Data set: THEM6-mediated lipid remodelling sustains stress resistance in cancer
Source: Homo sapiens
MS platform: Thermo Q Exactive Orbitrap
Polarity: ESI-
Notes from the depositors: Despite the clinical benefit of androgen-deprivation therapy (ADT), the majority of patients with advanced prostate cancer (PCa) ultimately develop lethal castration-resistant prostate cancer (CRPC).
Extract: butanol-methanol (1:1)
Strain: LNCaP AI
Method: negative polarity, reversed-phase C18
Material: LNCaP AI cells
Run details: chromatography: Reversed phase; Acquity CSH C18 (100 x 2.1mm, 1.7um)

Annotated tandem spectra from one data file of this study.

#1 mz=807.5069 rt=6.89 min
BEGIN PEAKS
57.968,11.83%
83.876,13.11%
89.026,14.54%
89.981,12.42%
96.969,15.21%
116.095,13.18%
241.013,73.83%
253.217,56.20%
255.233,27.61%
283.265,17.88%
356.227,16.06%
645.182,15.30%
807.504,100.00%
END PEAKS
Head-group and chain ions give phosphatidylinositol: PI 16:0_16:1, C41H77O13P, [M-H]-.
Assigned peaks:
m/z 807.504 C41H76O13P- (precursor)
m/z 283.265 C18H35O2-
m/z 255.233 C16H31O2-
m/z 253.217 C16H29O2-
m/z 241.013 C6H10O8P-
m/z 96.969 H2O4P-

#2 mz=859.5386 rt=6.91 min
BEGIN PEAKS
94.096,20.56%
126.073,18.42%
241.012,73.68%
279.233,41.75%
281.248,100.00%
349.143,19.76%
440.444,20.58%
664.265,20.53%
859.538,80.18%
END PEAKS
Lipid: PI 18:1_18:2 (C45H81O13P, [M-H]-).
Assigned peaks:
m/z 859.538 C45H80O13P- (precursor)
m/z 349.143 C15H26O7P-
m/z 281.248 C18H33O2-
m/z 279.233 C18H31O2-
m/z 241.012 C6H10O8P-

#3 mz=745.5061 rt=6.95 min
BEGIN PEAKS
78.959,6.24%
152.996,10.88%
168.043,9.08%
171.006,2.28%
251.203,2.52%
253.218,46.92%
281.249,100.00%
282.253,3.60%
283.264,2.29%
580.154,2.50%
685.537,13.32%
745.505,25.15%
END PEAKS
Head-group and chain ions give phosphatidylglycerol (or its isomer BMP): PG 16:1_18:1, C40H75O10P, [M-H]-.
Assigned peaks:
m/z 745.505 C40H74O10P- (precursor)
m/z 281.249 C18H33O2-
m/z 253.218 C16H29O2-
m/z 152.996 C3H6O5P-
m/z 78.959 O3P-
